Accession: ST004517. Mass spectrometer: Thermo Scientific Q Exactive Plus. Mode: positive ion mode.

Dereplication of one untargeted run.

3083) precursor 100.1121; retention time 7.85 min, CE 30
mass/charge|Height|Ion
50.046|5|
55.019|10|
55.055|54|C4H7+ (loss of C2H7N)
56.050|61|C3H6N+ (loss of C3H8)
56.058|8|
58.029|9|
59.050|23|
62.943|5|
72.081|11|C4H10N+ (loss of C2H4)
82.065|17|
83.013|6|
83.086|100|C6H11+ (loss of NH3)
100.112|18|C6H14N+ precursor
Annotation: C6H14N+; most likely C6H13N as [M+H]+. No structure assigned.
Structure candidates for C6H13N [M+H]+, most likely first: Cyclohexylamine, NC1CCCCC1 (0.44); not listed (0.56)

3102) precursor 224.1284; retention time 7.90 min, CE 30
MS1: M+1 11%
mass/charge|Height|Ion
58.066|10|C3H8N+ (loss of C9H10O3)
60.081|8|C3H10N+ (loss of C9H8O3)
79.055|8|C6H7+ (loss of C6H11NO3)
91.054|4|C7H7+ (loss of C5H11NO3)
93.070|37|C7H9+ (loss of C5H9NO3)
119.049|3|C8H7O+ (loss of C4H11NO2)
121.065|19|C8H9O+ (loss of C4H9NO2)
132.959|3|
155.975|14|
156.983|5|
165.055|45|C9H9O3+ (loss of C3H9N)
177.957|9|
200.972|13|
224.128|100|C12H18NO3+ precursor
Annotation: Composition C12H18NO3+; not identified further.

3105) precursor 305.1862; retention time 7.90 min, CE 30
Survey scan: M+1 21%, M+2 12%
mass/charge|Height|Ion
55.055|3|
83.086|5|C6H11+
120.081|2|
121.088|2|
126.092|7|C7H12NO+ (loss of C10H13NO2)
136.113|1|
138.092|6|C8H12NO+ (loss of C9H13NO2)
161.869|1|
173.108|1|
180.102|100|C10H14NO2+ (loss of C7H11NO)
181.105|4|
Annotation: Ion C17H25N2O3+; neutral C17H24N2O3, RDBE 7; structure open.

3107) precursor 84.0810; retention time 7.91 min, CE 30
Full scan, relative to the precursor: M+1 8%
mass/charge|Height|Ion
56.050|43|C3H6N+ (loss of C2H4)
64.934|4|
67.055|4|C5H7+ (loss of NH3)
68.983|3|
84.081|100|C5H10N+ precursor
Annotation: Composition C5H10N+; not identified further. Possibly formed in the source.

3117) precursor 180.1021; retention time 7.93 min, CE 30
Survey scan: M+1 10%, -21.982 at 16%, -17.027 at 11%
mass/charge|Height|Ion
69.954|2|
93.070|2|C7H9+ (loss of C3H5NO2)
120.080|15|C8H10N+ (loss of C2H4O2)
121.088|10|C8H11N+•
121.101|3|C9H13+ (loss of CHNO2)
123.081|2|C8H11O+ (loss of C2H3NO)
132.047|4|
136.112|4|C9H14N+ (loss of CO2)
138.091|12|C8H12NO+ (loss of C2H2O)
157.993|4|
162.091|5|C10H12NO+ (loss of H2O)
180.102|100|C10H14NO2+ precursor
Annotation: Composition C10H14NO2+; not identified further.

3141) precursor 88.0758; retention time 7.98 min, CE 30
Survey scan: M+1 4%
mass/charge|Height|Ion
53.039|6|C4H5+ (loss of H2O + NH3)
61.029|2|
70.066|100|C4H8N+ (loss of H2O)
71.050|11|C4H7O+ (loss of NH3)
71.069|1|
72.998|1|
86.007|2|
88.076|53|C4H10NO+ precursor
Annotation: C4H10NO+; most likely C4H9NO as [M+H]+. No structure assigned.
Structure candidates for C4H9NO [M+H]+, most likely first: 3-iminobutan-2-ol, CC(=N)C(C)O (0.13); 4-iminobutan-2-ol, CC(O)CC=N (0.08); 4-iminobutan-1-ol, N=CCCCO (0.05); not listed (0.74)

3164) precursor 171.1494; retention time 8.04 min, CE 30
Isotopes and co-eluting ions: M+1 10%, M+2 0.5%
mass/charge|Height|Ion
55.055|8|C4H7+ (loss of C5H12N2O)
57.070|2|
69.070|14|C5H9+ (loss of C4H10N2O)
72.045|71|C3H6NO+ (loss of C6H13N)
83.086|25|C6H11+ (loss of C3H8N2O)
89.071|100|C3H9N2O+ (loss of C6H10)
89.940|3|
97.101|4|C7H13+ (loss of C2H6N2O)
125.133|3|
125.961|3|
130.966|5|
141.971|2|
148.977|11|
171.149|100|C9H19N2O+ precursor
Annotation: C9H19N2O+; most likely C9H18N2O as [M+H]+. No structure assigned.
Structure candidates for C9H18N2O [M+H]+, most likely first: 3-Cyclohexyl-1,1-dimethylurea, CN(C)C(=O)NC1CCCCC1 (0.28); not listed (0.72)

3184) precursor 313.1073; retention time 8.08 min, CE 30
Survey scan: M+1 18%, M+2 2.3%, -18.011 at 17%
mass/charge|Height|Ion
68.095|42|
103.054|67|C8H7+
119.049|24|C8H7O+ (loss of C10H10O4)
123.044|46|C7H7O2+ (loss of C11H10O3)
131.049|100|C9H7O+ (loss of C9H10O4)
133.028|21|C8H5O2+ (loss of C10H12O3)
133.065|16|C9H9O+ (loss of C9H8O4)
135.044|53|C8H7O2+ (loss of C10H10O3)
147.044|92|C9H7O2+ (loss of C9H10O3)
149.060|52|C9H9O2+ (loss of C9H8O3)
151.039|28|C8H7O3+ (loss of C10H10O2)
163.039|65|C9H7O3+ (loss of C9H10O2)
185.059|36|C12H9O2+ (loss of C6H8O3)
283.098|12|C17H15O4+ (loss of CH2O)
Annotation: Composition C18H17O5+; not identified further.

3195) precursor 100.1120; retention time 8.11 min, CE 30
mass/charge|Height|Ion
55.055|82|C4H7+ (loss of C2H7N)
56.050|84|C3H6N+ (loss of C3H8)
59.931|7|
70.096|11|
72.081|19|C4H10N+ (loss of C2H4)
79.006|7|
82.065|28|
82.073|7|
83.049|7|
83.086|100|C6H11+ (loss of NH3)
88.004|9|
100.112|26|C6H14N+ precursor
Annotation: C6H14N+; most likely C6H13N as [M+H]+. No structure assigned.
Structure candidates for C6H13N [M+H]+, most likely first: Cyclohexylamine, NC1CCCCC1 (0.44); not listed (0.56)

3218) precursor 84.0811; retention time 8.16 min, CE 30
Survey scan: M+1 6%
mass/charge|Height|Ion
56.050|51|C3H6N+ (loss of C2H4)
57.071|5|C4H9+ (loss of HCN)
67.055|5|C5H7+ (loss of NH3)
84.081|100|C5H10N+ precursor
Annotation: Composition C5H10N+; not identified further.
Structure candidates for C5H9N [M+H]+, most likely first: Pentanenitrile, CCCCC#N (0.12); 2-methyl-1-pyrroline, CC1=NCCC1 (0.04); 2-Methylbutyronitrile, CCC(C)C#N (0.03); not listed (0.81)

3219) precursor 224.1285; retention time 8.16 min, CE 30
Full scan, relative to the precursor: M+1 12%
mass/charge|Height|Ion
58.066|13|C3H8N+ (loss of C9H10O3)
60.081|9|C3H10N+ (loss of C9H8O3)
79.055|15|C6H7+ (loss of C6H11NO3)
93.070|40|C7H9+ (loss of C5H9NO3)
121.065|24|C8H9O+ (loss of C4H9NO2)
132.959|3|
153.959|4|
155.974|16|
156.983|5|
165.055|43|C9H9O3+ (loss of C3H9N)
177.957|10|
178.990|3|
200.972|17|
224.128|100|C12H18NO3+ precursor
Annotation: Composition C12H18NO3+; not identified further.

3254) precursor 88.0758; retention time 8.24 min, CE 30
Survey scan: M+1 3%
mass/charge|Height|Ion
53.039|6|C4H5+ (loss of H2O + NH3)
61.029|2|
68.075|4|
70.066|100|C4H8N+ (loss of H2O)
71.050|12|C4H7O+ (loss of NH3)
71.069|2|
86.007|2|
88.076|55|C4H10NO+ precursor
Annotation: C4H10NO+; most likely C4H9NO as [M+H]+. No structure assigned.
Structure candidates for C4H9NO [M+H]+, most likely first: 3-iminobutan-2-ol, CC(=N)C(C)O (0.13); 4-iminobutan-2-ol, CC(O)CC=N (0.08); 4-iminobutan-1-ol, N=CCCCO (0.05); not listed (0.74)

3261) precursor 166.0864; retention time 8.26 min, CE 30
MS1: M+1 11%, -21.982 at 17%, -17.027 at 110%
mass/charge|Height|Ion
52.980|2|
80.903|2|
93.070|3|
95.085|4|C7H11+ (loss of C2HNO2)
103.054|3|
107.049|3|
120.081|100|C8H10N+ (loss of CH2O2)
121.084|2|
131.049|2|
138.091|9|C8H12NO+ (loss of CO)
139.816|2|
142.968|11|
142.978|3|
166.087|8|C9H12NO2+ precursor
Annotation: Composition C9H12NO2+; not identified further. Likely class: Carboxylic acids and derivatives. Possibly formed in the source.

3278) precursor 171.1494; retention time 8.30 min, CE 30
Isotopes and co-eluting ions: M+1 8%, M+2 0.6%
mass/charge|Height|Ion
55.055|10|C4H7+ (loss of C5H12N2O)
57.070|2|
59.050|2|
69.070|15|C5H9+ (loss of C4H10N2O)
72.045|69|C3H6NO+ (loss of C6H13N)
83.086|19|C6H11+ (loss of C3H8N2O)
89.071|92|C3H9N2O+ (loss of C6H10)
97.101|3|
107.086|2|
125.133|3|
125.961|2|
130.967|3|
148.977|7|
171.149|100|C9H19N2O+ precursor
Annotation: C9H19N2O+; most likely C9H18N2O as [M+H]+. No structure assigned.
Structure candidates for C9H18N2O [M+H]+, most likely first: 3-Cyclohexyl-1,1-dimethylurea, CN(C)C(=O)NC1CCCCC1 (0.28); not listed (0.72)

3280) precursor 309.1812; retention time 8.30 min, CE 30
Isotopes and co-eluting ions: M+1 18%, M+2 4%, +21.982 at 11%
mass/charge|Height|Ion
55.055|15|C4H7+
57.034|7|C3H5O+
59.050|26|C3H7O+
68.060|38|
83.086|45|C6H11+
89.060|7|
126.091|69|C7H12NO+ (loss of C9H13NO3)
138.092|17|C8H12NO+ (loss of C8H13NO3)
166.086|100|C9H12NO2+ (loss of C7H13NO2)
168.048|8|
184.097|67|C9H14NO3+ (loss of C7H11NO)
242.210|6|
291.170|17|C16H23N2O3+ (loss of H2O)
291.199|7|
Annotation: Formula C16H24N2O4 ([M+H]+), rings plus double bonds: 6. No structure assigned.

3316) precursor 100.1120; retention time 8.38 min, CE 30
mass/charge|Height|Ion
55.055|71|C4H7+ (loss of C2H7N)
56.050|63|C3H6N+ (loss of C3H8)
58.029|6|
59.050|5|
59.931|7|
72.045|7|
72.081|11|C4H10N+ (loss of C2H4)
82.065|22|
83.049|7|
83.086|100|C6H11+ (loss of NH3)
84.089|6|
100.112|18|C6H14N+ precursor
Annotation: C6H14N+; most likely C6H13N as [M+H]+. No structure assigned. Likely class: Organonitrogen compounds.
Structure candidates for C6H13N [M+H]+, most likely first: Cyclohexylamine, NC1CCCCC1 (0.44); not listed (0.56)

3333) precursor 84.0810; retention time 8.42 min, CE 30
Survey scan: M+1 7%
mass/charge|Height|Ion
55.055|4|C4H7+ (loss of CH3N)
56.050|51|C3H6N+ (loss of C2H4)
57.892|3|
65.921|3|
67.055|6|C5H7+ (loss of NH3)
84.081|100|C5H10N+ precursor
Annotation: Composition C5H10N+; not identified further.

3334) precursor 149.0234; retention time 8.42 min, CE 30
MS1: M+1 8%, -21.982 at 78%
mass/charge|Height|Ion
93.034|7|C6H5O+ (loss of C2O2)
103.054|6|
121.028|26|C7H5O2+ (loss of CO)
131.049|14|
149.024|100|C8H5O3+ precursor
Annotation: Composition C8H5O3+; not identified further.

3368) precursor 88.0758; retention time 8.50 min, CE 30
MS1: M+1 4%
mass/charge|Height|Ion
53.039|6|C4H5+ (loss of H2O + NH3)
60.081|2|
61.029|2|
70.066|100|C4H8N+ (loss of H2O)
71.050|12|C4H7O+ (loss of NH3)
71.069|3|
72.081|1|
86.007|3|
88.076|51|C4H10NO+ precursor
Annotation: Composition C4H10NO+; not identified further. Possibly formed in the source.

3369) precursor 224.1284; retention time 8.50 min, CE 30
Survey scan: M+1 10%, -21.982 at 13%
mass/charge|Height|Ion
58.066|14|C3H8N+ (loss of C9H10O3)
60.081|6|C3H10N+ (loss of C9H8O3)
67.906|15|
79.055|13|C6H7+ (loss of C6H11NO3)
91.054|6|C7H7+ (loss of C5H11NO3)
93.070|40|C7H9+ (loss of C5H9NO3)
119.049|3|C8H7O+ (loss of C4H11NO2)
121.065|24|C8H9O+ (loss of C4H9NO2)
155.975|17|
156.983|7|
165.055|43|C9H9O3+ (loss of C3H9N)
177.956|13|
200.973|20|
224.128|100|C12H18NO3+ precursor
Annotation: Composition C12H18NO3+; not identified further.
